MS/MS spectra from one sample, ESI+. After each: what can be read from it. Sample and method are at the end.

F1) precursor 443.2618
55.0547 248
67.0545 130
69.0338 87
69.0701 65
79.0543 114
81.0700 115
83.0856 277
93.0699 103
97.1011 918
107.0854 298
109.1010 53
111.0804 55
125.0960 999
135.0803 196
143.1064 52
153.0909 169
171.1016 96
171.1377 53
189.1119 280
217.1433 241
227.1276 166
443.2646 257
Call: Best ion formula, uncertain: C23H39O8+. Eluted at 328 s.
Fragment ions: m/z 55.0547 C4H7+ | m/z 67.0545 C5H7+ | m/z 69.0338 C4H5O+ | m/z 69.0701 C5H9+ | m/z 79.0543 C6H7+ | m/z 81.0700 C6H9+ | m/z 83.0856 C6H11+ | m/z 93.0699 C7H9+ | m/z 97.1011 C7H13+ | m/z 107.0854 C8H11+ | m/z 109.1010 C8H13+ | m/z 111.0804 C7H11O+ | m/z 143.1064 C8H15O2+ | m/z 153.0909 C9H13O2+ | m/z 171.1016 C9H15O3+ | m/z 171.1377 C10H19O2+ | m/z 189.1119 C9H17O4+ | m/z 217.1433 C11H21O4+ | m/z 227.1276 C12H19O4+ | m/z 443.2646 C23H39O8+ (precursor)

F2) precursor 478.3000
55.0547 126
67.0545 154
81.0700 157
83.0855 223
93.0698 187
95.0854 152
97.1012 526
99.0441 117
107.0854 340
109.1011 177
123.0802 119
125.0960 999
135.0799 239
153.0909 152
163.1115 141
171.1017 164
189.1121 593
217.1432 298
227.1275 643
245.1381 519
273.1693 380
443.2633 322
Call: C23H44NO9+; most likely C23H40O9 as [M+NH4]+. No structure assigned. Eluted at 329 s.
Fragment ions: m/z 55.0547 C4H7+ | m/z 67.0545 C5H7+ | m/z 81.0700 C6H9+ | m/z 83.0855 C6H11+ | m/z 93.0698 C7H9+ | m/z 95.0854 C7H11+ | m/z 97.1012 C7H13+ | m/z 99.0441 C5H7O2+ | m/z 107.0854 C8H11+ | m/z 109.1011 C8H13+ | m/z 153.0909 C9H13O2+ | m/z 163.1115 C11H15O+ | m/z 171.1017 C9H15O3+ | m/z 189.1121 C9H17O4+ | m/z 217.1432 C11H21O4+ | m/z 227.1275 C12H19O4+ | m/z 245.1381 C12H21O5+ | m/z 273.1693 C14H25O5+ | m/z 443.2633 C23H39O8+
Possible structures for C23H40O9 [M+NH4]+ (probability): CCOC(=O)CCCCCCCC(=O)OCC(O)COC(=O)CCCCCCCC(=O)O (in silico), p=8% | CCOC(=O)CCCCCCCC(=O)OCC(CO)OC(=O)CCCCCCCC(=O)O (in silico), p=6% | CCOC(=O)CCCCCCCC(=O)OC(CO)COC(=O)CCCCCCCC(=O)O (in silico), p=3% | none of these, p=83%

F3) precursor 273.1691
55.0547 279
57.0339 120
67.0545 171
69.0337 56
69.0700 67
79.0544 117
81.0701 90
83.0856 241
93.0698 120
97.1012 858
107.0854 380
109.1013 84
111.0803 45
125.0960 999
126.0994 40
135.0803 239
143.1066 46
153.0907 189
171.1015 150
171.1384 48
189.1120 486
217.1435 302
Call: Best ion formula, uncertain: C14H25O5+. Co-elutes with F2, which gives this ion as a fragment: possibly formed in the source. Eluted at 330 s.
Fragment ions: m/z 55.0547 C4H7+ | m/z 57.0339 C3H5O+ | m/z 67.0545 C5H7+ | m/z 69.0337 C4H5O+ | m/z 69.0700 C5H9+ | m/z 79.0544 C6H7+ | m/z 81.0701 C6H9+ | m/z 83.0856 C6H11+ | m/z 93.0698 C7H9+ | m/z 97.1012 C7H13+ | m/z 107.0854 C8H11+ | m/z 109.1013 C8H13+ | m/z 111.0803 C7H11O+ | m/z 143.1066 C8H15O2+ | m/z 153.0907 C9H13O2+ | m/z 171.1015 C9H15O3+ | m/z 171.1384 C10H19O2+ | m/z 189.1120 C9H17O4+ | m/z 217.1435 C11H21O4+

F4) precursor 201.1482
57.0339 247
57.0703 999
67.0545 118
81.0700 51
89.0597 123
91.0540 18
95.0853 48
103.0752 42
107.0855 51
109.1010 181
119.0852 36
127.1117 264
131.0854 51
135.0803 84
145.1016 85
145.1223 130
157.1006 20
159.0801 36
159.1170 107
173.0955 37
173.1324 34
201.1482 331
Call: Ion formula C11H21O3+; adduct and structure open. Eluted at 333 s.
Fragment ions: m/z 57.0339 C3H5O+ | m/z 57.0703 C4H9+ | m/z 67.0545 C5H7+ | m/z 81.0700 C6H9+ | m/z 95.0853 C7H11+ | m/z 103.0752 C5H11O2+ | m/z 107.0855 C8H11+ | m/z 109.1010 C8H13+ | m/z 127.1117 C8H15O+ | m/z 131.0854 C10H11+ | m/z 145.1223 C8H17O2+ | m/z 201.1482 C11H21O3+ (precursor)

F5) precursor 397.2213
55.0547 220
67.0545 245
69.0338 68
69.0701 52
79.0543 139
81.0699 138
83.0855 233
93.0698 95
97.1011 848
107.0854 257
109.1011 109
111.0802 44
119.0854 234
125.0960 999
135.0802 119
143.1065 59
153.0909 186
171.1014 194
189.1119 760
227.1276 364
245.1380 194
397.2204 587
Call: Best ion formula, uncertain: C21H33O7+. This ion alone may not settle the call. Eluted at 334 s.
Fragment ions: m/z 55.0547 C4H7+ | m/z 67.0545 C5H7+ | m/z 69.0338 C4H5O+ | m/z 69.0701 C5H9+ | m/z 79.0543 C6H7+ | m/z 81.0699 C6H9+ | m/z 83.0855 C6H11+ | m/z 93.0698 C7H9+ | m/z 97.1011 C7H13+ | m/z 107.0854 C8H11+ | m/z 109.1011 C8H13+ | m/z 111.0802 C7H11O+ | m/z 119.0854 C9H11+ | m/z 143.1065 C8H15O2+ | m/z 153.0909 C9H13O2+ | m/z 171.1014 C9H15O3+ | m/z 189.1119 C9H17O4+ | m/z 227.1276 C12H19O4+ | m/z 245.1380 C12H21O5+ | m/z 397.2204 C21H33O7+ (precursor)

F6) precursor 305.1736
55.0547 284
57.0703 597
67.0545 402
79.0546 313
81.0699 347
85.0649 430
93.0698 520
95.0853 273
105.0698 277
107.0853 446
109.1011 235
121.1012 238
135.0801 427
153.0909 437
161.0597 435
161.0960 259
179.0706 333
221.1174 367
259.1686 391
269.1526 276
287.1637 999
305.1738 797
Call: Best ion formula, uncertain: C18H25O4+. Eluted at 335 s.
Fragment ions: m/z 55.0547 C4H7+ | m/z 57.0703 C4H9+ | m/z 67.0545 C5H7+ | m/z 79.0546 C6H7+ | m/z 81.0699 C6H9+ | m/z 85.0649 C5H9O+ | m/z 93.0698 C7H9+ | m/z 95.0853 C7H11+ | m/z 105.0698 C8H9+ | m/z 107.0853 C8H11+ | m/z 109.1011 C8H13+ | m/z 153.0909 C9H13O2+ | m/z 161.0597 C10H9O2+ | m/z 161.0960 C11H13O+ | m/z 179.0706 C10H11O3+ | m/z 221.1174 C13H17O3+ | m/z 259.1686 C17H23O2+ | m/z 269.1526 C18H21O2+ | m/z 287.1637 C18H23O3+ | m/z 305.1738 C18H25O4+ (precursor)

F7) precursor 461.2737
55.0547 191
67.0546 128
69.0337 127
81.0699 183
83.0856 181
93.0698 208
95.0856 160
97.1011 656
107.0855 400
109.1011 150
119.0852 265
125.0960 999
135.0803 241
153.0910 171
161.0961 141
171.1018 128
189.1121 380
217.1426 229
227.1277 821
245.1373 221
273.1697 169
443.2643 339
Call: C23H41O9+; most likely C23H40O9 as [M+H]+. No structure assigned. Eluted at 335 s.
Fragment ions: m/z 55.0547 C4H7+ | m/z 67.0546 C5H7+ | m/z 69.0337 C4H5O+ | m/z 81.0699 C6H9+ | m/z 83.0856 C6H11+ | m/z 93.0698 C7H9+ | m/z 95.0856 C7H11+ | m/z 97.1011 C7H13+ | m/z 107.0855 C8H11+ | m/z 109.1011 C8H13+ | m/z 119.0852 C9H11+ | m/z 153.0910 C9H13O2+ | m/z 161.0961 C11H13O+ | m/z 171.1018 C9H15O3+ | m/z 189.1121 C9H17O4+ | m/z 217.1426 C11H21O4+ | m/z 227.1277 C12H19O4+ | m/z 245.1373 C12H21O5+ | m/z 273.1697 C14H25O5+ | m/z 443.2643 C23H39O8+

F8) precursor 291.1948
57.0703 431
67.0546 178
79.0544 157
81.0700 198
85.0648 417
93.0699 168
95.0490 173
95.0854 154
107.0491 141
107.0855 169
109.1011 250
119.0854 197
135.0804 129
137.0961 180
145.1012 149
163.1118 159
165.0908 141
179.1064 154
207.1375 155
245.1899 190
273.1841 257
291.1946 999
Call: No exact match. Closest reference: FA 18:4 ([M+H]+ 277.2162), shifted by +13.9793 (+O -H2). That gives C18H26O3 ([M+H]+). Treat the relationship as a lead only. Eluted at 336 s.
Fragment ions: m/z 57.0703 C4H9+ | m/z 67.0546 C5H7+ | m/z 79.0544 C6H7+ | m/z 81.0700 C6H9+ | m/z 85.0648 C5H9O+ | m/z 93.0699 C7H9+ | m/z 95.0490 C6H7O+ | m/z 95.0854 C7H11+ | m/z 107.0491 C7H7O+ | m/z 107.0855 C8H11+ | m/z 109.1011 C8H13+ | m/z 119.0854 C9H11+ | m/z 137.0961 C9H13O+ | m/z 145.1012 C11H13+ | m/z 163.1118 C11H15O+ | m/z 165.0908 C10H13O2+ | m/z 179.1064 C11H15O2+ | m/z 207.1375 C13H19O2+ | m/z 273.1841 C18H25O2+ | m/z 291.1946 C18H27O3+ (precursor)

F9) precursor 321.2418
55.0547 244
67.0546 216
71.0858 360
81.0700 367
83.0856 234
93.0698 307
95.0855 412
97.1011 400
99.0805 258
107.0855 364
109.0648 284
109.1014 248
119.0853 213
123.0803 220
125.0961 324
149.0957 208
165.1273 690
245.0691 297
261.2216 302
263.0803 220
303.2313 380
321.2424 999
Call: Ion formula C20H33O3+; adduct and structure open. Eluted at 336 s.
Fragment ions: m/z 55.0547 C4H7+ | m/z 67.0546 C5H7+ | m/z 71.0858 C5H11+ | m/z 81.0700 C6H9+ | m/z 83.0856 C6H11+ | m/z 93.0698 C7H9+ | m/z 95.0855 C7H11+ | m/z 97.1011 C7H13+ | m/z 99.0805 C6H11O+ | m/z 107.0855 C8H11+ | m/z 109.0648 C7H9O+ | m/z 109.1014 C8H13+ | m/z 119.0853 C9H11+ | m/z 149.0957 C10H13O+ | m/z 165.1273 C11H17O+ | m/z 261.2216 C18H29O+ | m/z 303.2313 C20H31O2+ | m/z 321.2424 C20H33O3+ (precursor)

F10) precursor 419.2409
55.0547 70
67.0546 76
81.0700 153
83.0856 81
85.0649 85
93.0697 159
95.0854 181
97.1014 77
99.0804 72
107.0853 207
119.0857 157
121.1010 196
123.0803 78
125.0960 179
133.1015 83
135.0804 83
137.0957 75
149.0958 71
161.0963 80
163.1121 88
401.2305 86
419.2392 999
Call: Formula C22H36O6 ([M+Na]+), rings plus double bonds: 5. No structure assigned. Eluted at 337 s.
Fragment ions: m/z 55.0547 C4H7+ | m/z 67.0546 C5H7+ | m/z 81.0700 C6H9+ | m/z 83.0856 C6H11+ | m/z 85.0649 C5H9O+ | m/z 93.0697 C7H9+ | m/z 95.0854 C7H11+ | m/z 97.1014 C7H13+ | m/z 99.0804 C6H11O+ | m/z 107.0853 C8H11+ | m/z 119.0857 C9H11+ | m/z 133.1015 C10H13+ | m/z 137.0957 C9H13O+ | m/z 149.0958 C10H13O+ | m/z 161.0963 C11H13O+ | m/z 163.1121 C11H15O+ | m/z 401.2305 C22H34NaO5+ | m/z 419.2392 C22H36NaO6+ (precursor)

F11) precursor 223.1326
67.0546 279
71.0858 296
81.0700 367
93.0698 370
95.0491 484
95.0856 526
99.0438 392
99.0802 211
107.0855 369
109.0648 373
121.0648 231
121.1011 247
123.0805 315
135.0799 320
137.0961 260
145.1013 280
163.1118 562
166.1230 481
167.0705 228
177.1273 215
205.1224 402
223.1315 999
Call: Ion formula C13H19O3+; adduct and structure open. Eluted at 338 s.
Fragment ions: m/z 67.0546 C5H7+ | m/z 71.0858 C5H11+ | m/z 81.0700 C6H9+ | m/z 93.0698 C7H9+ | m/z 95.0491 C6H7O+ | m/z 95.0856 C7H11+ | m/z 99.0438 C5H7O2+ | m/z 99.0802 C6H11O+ | m/z 107.0855 C8H11+ | m/z 109.0648 C7H9O+ | m/z 121.0648 C8H9O+ | m/z 137.0961 C9H13O+ | m/z 145.1013 C11H13+ | m/z 163.1118 C11H15O+ | m/z 167.0705 C9H11O3+ | m/z 177.1273 C12H17O+ | m/z 205.1224 C13H17O2+ | m/z 223.1315 C13H19O3+ (precursor)

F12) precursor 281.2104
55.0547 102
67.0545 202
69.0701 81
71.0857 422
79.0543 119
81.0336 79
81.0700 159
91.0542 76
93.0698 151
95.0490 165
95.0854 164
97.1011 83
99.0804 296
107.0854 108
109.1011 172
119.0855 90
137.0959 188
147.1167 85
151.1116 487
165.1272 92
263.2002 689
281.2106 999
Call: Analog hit: FA 18:3;O2 | [M+H-H2O]+ | delta -12.0000 | -C. That gives C17H29O3+. The scaffold is a hypothesis. Eluted at 339 s.
Fragment ions: m/z 55.0547 C4H7+ | m/z 67.0545 C5H7+ | m/z 69.0701 C5H9+ | m/z 71.0857 C5H11+ | m/z 79.0543 C6H7+ | m/z 81.0336 C5H5O+ | m/z 81.0700 C6H9+ | m/z 91.0542 C7H7+ | m/z 93.0698 C7H9+ | m/z 95.0490 C6H7O+ | m/z 95.0854 C7H11+ | m/z 97.1011 C7H13+ | m/z 99.0804 C6H11O+ | m/z 107.0854 C8H11+ | m/z 109.1011 C8H13+ | m/z 119.0855 C9H11+ | m/z 137.0959 C9H13O+ | m/z 147.1167 C11H15+ | m/z 151.1116 C10H15O+ | m/z 165.1272 C11H17O+ | m/z 263.2002 C17H27O2+ | m/z 281.2106 C17H29O3+ (precursor)

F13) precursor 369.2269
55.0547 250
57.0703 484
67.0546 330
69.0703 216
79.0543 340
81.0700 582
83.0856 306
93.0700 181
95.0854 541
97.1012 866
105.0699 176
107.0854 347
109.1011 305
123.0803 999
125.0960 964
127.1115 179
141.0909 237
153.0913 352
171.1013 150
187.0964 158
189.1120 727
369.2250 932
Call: Best ion formula, uncertain: C20H33O6+. This ion alone may not settle the call. Eluted at 340 s.
Fragment ions: m/z 55.0547 C4H7+ | m/z 57.0703 C4H9+ | m/z 67.0546 C5H7+ | m/z 69.0703 C5H9+ | m/z 79.0543 C6H7+ | m/z 81.0700 C6H9+ | m/z 83.0856 C6H11+ | m/z 93.0700 C7H9+ | m/z 95.0854 C7H11+ | m/z 97.1012 C7H13+ | m/z 105.0699 C8H9+ | m/z 107.0854 C8H11+ | m/z 109.1011 C8H13+ | m/z 127.1115 C8H15O+ | m/z 141.0909 C8H13O2+ | m/z 153.0913 C9H13O2+ | m/z 171.1013 C9H15O3+ | m/z 187.0964 C9H15O4+ | m/z 189.1120 C9H17O4+ | m/z 369.2250 C20H33O6+ (precursor)

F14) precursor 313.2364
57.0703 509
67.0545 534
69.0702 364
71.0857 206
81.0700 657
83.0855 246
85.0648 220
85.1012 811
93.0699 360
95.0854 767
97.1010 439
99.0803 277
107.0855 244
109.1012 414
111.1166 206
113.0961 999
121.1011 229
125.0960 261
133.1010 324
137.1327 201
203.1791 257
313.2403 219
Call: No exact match. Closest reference: FA 18:2;O ([M+H]+ 297.2424), shifted by +15.9949 (+O). Likely C18H32O4, observed as [M+H]+. Treat the relationship as a lead only. Eluted at 341 s.
Fragment ions: m/z 57.0703 C4H9+ | m/z 67.0545 C5H7+ | m/z 69.0702 C5H9+ | m/z 71.0857 C5H11+ | m/z 81.0700 C6H9+ | m/z 83.0855 C6H11+ | m/z 85.0648 C5H9O+ | m/z 85.1012 C6H13+ | m/z 93.0699 C7H9+ | m/z 95.0854 C7H11+ | m/z 97.1010 C7H13+ | m/z 99.0803 C6H11O+ | m/z 107.0855 C8H11+ | m/z 109.1012 C8H13+ | m/z 111.1166 C8H15+ | m/z 113.0961 C7H13O+ | m/z 133.1010 C10H13+ | m/z 137.1327 C10H17+ | m/z 313.2403 C18H33O4+ (precursor)

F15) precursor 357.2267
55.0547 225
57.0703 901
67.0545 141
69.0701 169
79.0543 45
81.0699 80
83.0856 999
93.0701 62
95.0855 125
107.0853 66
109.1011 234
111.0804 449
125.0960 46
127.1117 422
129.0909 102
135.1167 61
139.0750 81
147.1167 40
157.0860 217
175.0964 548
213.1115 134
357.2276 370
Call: Best ion formula, uncertain: C19H33O6+. Eluted at 342 s.
Fragment ions: m/z 55.0547 C4H7+ | m/z 57.0703 C4H9+ | m/z 67.0545 C5H7+ | m/z 69.0701 C5H9+ | m/z 79.0543 C6H7+ | m/z 81.0699 C6H9+ | m/z 83.0856 C6H11+ | m/z 93.0701 C7H9+ | m/z 95.0855 C7H11+ | m/z 107.0853 C8H11+ | m/z 109.1011 C8H13+ | m/z 111.0804 C7H11O+ | m/z 127.1117 C8H15O+ | m/z 129.0909 C7H13O2+ | m/z 135.1167 C10H15+ | m/z 139.0750 C8H11O2+ | m/z 147.1167 C11H15+ | m/z 157.0860 C8H13O3+ | m/z 175.0964 C8H15O4+ | m/z 213.1115 C11H17O4+ | m/z 357.2276 C19H33O6+ (precursor)

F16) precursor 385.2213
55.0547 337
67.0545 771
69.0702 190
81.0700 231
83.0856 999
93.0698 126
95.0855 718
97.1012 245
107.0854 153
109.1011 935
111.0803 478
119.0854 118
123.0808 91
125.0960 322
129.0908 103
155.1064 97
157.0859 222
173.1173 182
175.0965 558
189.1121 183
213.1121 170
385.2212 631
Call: Formula only (level 4): ion C20H33O7+; adduct uncertain. Eluted at 343 s.
Fragment ions: m/z 55.0547 C4H7+ | m/z 67.0545 C5H7+ | m/z 69.0702 C5H9+ | m/z 81.0700 C6H9+ | m/z 83.0856 C6H11+ | m/z 93.0698 C7H9+ | m/z 95.0855 C7H11+ | m/z 97.1012 C7H13+ | m/z 107.0854 C8H11+ | m/z 109.1011 C8H13+ | m/z 111.0803 C7H11O+ | m/z 119.0854 C9H11+ | m/z 129.0908 C7H13O2+ | m/z 155.1064 C9H15O2+ | m/z 157.0859 C8H13O3+ | m/z 173.1173 C9H17O3+ | m/z 175.0965 C8H15O4+ | m/z 189.1121 C9H17O4+ | m/z 213.1121 C11H17O4+ | m/z 385.2212 C20H33O7+ (precursor)

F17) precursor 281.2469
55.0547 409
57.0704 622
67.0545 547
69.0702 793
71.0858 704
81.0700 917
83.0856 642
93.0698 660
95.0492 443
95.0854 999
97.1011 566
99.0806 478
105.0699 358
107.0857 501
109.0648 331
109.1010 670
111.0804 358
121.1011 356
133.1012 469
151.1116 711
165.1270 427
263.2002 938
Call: Ion formula C18H33O2+; adduct and structure open. Eluted at 344 s.
Fragment ions: m/z 55.0547 C4H7+ | m/z 57.0704 C4H9+ | m/z 67.0545 C5H7+ | m/z 69.0702 C5H9+ | m/z 71.0858 C5H11+ | m/z 81.0700 C6H9+ | m/z 83.0856 C6H11+ | m/z 93.0698 C7H9+ | m/z 95.0492 C6H7O+ | m/z 95.0854 C7H11+ | m/z 97.1011 C7H13+ | m/z 99.0806 C6H11O+ | m/z 105.0699 C8H9+ | m/z 107.0857 C8H11+ | m/z 109.0648 C7H9O+ | m/z 109.1010 C8H13+ | m/z 111.0804 C7H11O+ | m/z 133.1012 C10H13+ | m/z 151.1116 C10H15O+ | m/z 165.1270 C11H17O+
Possible structures for C18H34O3 [M+H-H2O]+ (probability): 10-Oxooctadecanoic acid, CCCCCCCCC(=O)CCCCCCCCC(=O)O, p=30% | FA 18:1+1O, CCCCCCCCC1OC1CCCCCCCC(=O)O, p=3% | none of these, p=67%

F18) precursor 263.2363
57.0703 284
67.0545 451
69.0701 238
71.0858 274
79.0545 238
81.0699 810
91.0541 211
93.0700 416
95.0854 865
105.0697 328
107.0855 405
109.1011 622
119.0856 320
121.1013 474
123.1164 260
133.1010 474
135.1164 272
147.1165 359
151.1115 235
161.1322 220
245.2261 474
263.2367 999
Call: Ion formula C18H31O+; adduct and structure open. Eluted at 344 s.
Fragment ions: m/z 57.0703 C4H9+ | m/z 67.0545 C5H7+ | m/z 69.0701 C5H9+ | m/z 71.0858 C5H11+ | m/z 79.0545 C6H7+ | m/z 81.0699 C6H9+ | m/z 91.0541 C7H7+ | m/z 93.0700 C7H9+ | m/z 95.0854 C7H11+ | m/z 105.0697 C8H9+ | m/z 107.0855 C8H11+ | m/z 109.1011 C8H13+ | m/z 119.0856 C9H11+ | m/z 123.1164 C9H15+ | m/z 133.1010 C10H13+ | m/z 135.1164 C10H15+ | m/z 147.1165 C11H15+ | m/z 151.1115 C10H15O+ | m/z 161.1322 C12H17+ | m/z 245.2261 C18H29+ | m/z 263.2367 C18H31O+ (precursor)

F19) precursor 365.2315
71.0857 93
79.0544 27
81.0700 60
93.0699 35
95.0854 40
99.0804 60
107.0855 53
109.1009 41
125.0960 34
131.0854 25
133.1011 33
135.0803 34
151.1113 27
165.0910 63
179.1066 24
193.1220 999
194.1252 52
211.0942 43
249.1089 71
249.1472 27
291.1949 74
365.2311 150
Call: Ion formula C21H33O5+; adduct and structure open. This ion alone may not settle the call. Eluted at 346 s.
Fragment ions: m/z 71.0857 C5H11+ | m/z 81.0700 C6H9+ | m/z 95.0854 C7H11+ | m/z 99.0804 C6H11O+ | m/z 107.0855 C8H11+ | m/z 109.1009 C8H13+ | m/z 165.0910 C10H13O2+ | m/z 193.1220 C12H17O2+ | m/z 291.1949 C18H27O3+ | m/z 365.2311 C21H33O5+ (precursor)

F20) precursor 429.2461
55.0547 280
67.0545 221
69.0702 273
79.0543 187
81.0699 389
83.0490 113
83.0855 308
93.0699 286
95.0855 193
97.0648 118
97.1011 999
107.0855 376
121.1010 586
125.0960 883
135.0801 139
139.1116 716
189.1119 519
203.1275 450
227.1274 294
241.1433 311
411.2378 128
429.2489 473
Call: Ion formula C22H37O8+; adduct and structure open. Eluted at 347 s.
Fragment ions: m/z 55.0547 C4H7+ | m/z 67.0545 C5H7+ | m/z 69.0702 C5H9+ | m/z 79.0543 C6H7+ | m/z 81.0699 C6H9+ | m/z 83.0490 C5H7O+ | m/z 83.0855 C6H11+ | m/z 93.0699 C7H9+ | m/z 95.0855 C7H11+ | m/z 97.0648 C6H9O+ | m/z 97.1011 C7H13+ | m/z 107.0855 C8H11+ | m/z 139.1116 C9H15O+ | m/z 189.1119 C9H17O4+ | m/z 203.1275 C10H19O4+ | m/z 227.1274 C12H19O4+ | m/z 241.1433 C13H21O4+ | m/z 411.2378 C22H35O7+ | m/z 429.2489 C22H37O8+ (precursor)

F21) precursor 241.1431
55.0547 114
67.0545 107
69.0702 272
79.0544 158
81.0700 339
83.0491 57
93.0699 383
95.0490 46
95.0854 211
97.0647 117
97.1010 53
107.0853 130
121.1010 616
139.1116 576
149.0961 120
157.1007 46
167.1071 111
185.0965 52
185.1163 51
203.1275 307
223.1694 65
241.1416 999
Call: Unassigned. Eluted at 348 s.

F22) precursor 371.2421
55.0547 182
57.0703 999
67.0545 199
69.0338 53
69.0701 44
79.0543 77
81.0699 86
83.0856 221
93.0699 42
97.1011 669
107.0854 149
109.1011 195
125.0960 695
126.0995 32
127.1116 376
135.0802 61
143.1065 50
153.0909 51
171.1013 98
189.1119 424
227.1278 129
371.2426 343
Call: Best ion formula, uncertain: C20H35O6+. Eluted at 348 s.
Fragment ions: m/z 55.0547 C4H7+ | m/z 57.0703 C4H9+ | m/z 67.0545 C5H7+ | m/z 69.0338 C4H5O+ | m/z 69.0701 C5H9+ | m/z 79.0543 C6H7+ | m/z 81.0699 C6H9+ | m/z 83.0856 C6H11+ | m/z 93.0699 C7H9+ | m/z 97.1011 C7H13+ | m/z 107.0854 C8H11+ | m/z 109.1011 C8H13+ | m/z 127.1116 C8H15O+ | m/z 143.1065 C8H15O2+ | m/z 153.0909 C9H13O2+ | m/z 171.1013 C9H15O3+ | m/z 189.1119 C9H17O4+ | m/z 227.1278 C12H19O4+ | m/z 371.2426 C20H35O6+ (precursor)

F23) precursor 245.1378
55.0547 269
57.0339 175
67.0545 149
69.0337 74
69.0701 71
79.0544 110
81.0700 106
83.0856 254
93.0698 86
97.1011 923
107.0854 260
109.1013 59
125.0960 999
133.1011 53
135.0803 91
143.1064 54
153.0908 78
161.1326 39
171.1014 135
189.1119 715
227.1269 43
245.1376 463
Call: Ion formula C12H21O5+; adduct and structure open. Eluted at 349 s.
Fragment ions: m/z 55.0547 C4H7+ | m/z 57.0339 C3H5O+ | m/z 67.0545 C5H7+ | m/z 69.0337 C4H5O+ | m/z 69.0701 C5H9+ | m/z 79.0544 C6H7+ | m/z 81.0700 C6H9+ | m/z 83.0856 C6H11+ | m/z 93.0698 C7H9+ | m/z 97.1011 C7H13+ | m/z 107.0854 C8H11+ | m/z 109.1013 C8H13+ | m/z 133.1011 C10H13+ | m/z 143.1064 C8H15O2+ | m/z 153.0908 C9H13O2+ | m/z 171.1014 C9H15O3+ | m/z 189.1119 C9H17O4+ | m/z 227.1269 C12H19O4+ | m/z 245.1376 C12H21O5+ (precursor)

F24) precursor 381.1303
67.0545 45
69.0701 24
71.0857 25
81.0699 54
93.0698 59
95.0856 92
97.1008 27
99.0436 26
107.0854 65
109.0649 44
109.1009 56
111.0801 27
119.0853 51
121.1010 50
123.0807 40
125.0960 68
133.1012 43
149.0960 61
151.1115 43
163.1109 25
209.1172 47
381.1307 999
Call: C20H22NaO6+; most likely C20H22O6 as [M+Na]+. No structure assigned. Eluted at 350 s.
Fragment ions: m/z 67.0545 C5H7+ | m/z 69.0701 C5H9+ | m/z 71.0857 C5H11+ | m/z 81.0699 C6H9+ | m/z 93.0698 C7H9+ | m/z 95.0856 C7H11+ | m/z 97.1008 C7H13+ | m/z 99.0436 C5H7O2+ | m/z 107.0854 C8H11+ | m/z 109.0649 C7H9O+ | m/z 109.1009 C8H13+ | m/z 111.0801 C7H11O+ | m/z 119.0853 C9H11+ | m/z 133.1012 C10H13+ | m/z 149.0960 C10H13O+ | m/z 151.1115 C10H15O+ | m/z 163.1109 C11H15O+ | m/z 209.1172 C12H17O3+ | m/z 381.1307 C20H22NaO6+ (precursor)
Possible structures for C20H22O6 [M+Na]+ (probability): pinoresinol, COc1cc(C2OCC3C(c4ccc(O)c(OC)c4)OCC23)ccc1O, p=28% | none of these, p=72%

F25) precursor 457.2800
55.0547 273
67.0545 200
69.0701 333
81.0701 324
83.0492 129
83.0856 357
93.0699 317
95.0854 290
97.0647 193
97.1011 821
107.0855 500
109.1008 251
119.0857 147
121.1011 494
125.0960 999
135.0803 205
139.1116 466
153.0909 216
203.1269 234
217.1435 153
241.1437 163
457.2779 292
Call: Best ion formula, uncertain: C24H41O8+. Eluted at 350 s.
Fragment ions: m/z 55.0547 C4H7+ | m/z 67.0545 C5H7+ | m/z 69.0701 C5H9+ | m/z 81.0701 C6H9+ | m/z 83.0492 C5H7O+ | m/z 83.0856 C6H11+ | m/z 93.0699 C7H9+ | m/z 95.0854 C7H11+ | m/z 97.0647 C6H9O+ | m/z 97.1011 C7H13+ | m/z 107.0855 C8H11+ | m/z 109.1008 C8H13+ | m/z 119.0857 C9H11+ | m/z 139.1116 C9H15O+ | m/z 153.0909 C9H13O2+ | m/z 203.1269 C10H19O4+ | m/z 217.1435 C11H21O4+ | m/z 241.1437 C13H21O4+ | m/z 457.2779 C24H41O8+ (precursor)

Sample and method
Organism: Homo sapiens
Instrument: Q Exactive
Sample: method: C18 reverse phase, positive mode, Q Exactive; material: stool; extract: ethanol-water (9:1); time: visit 1; treatment: sleep restriction/sleep loss
Dataset: ONR Primary - Stool
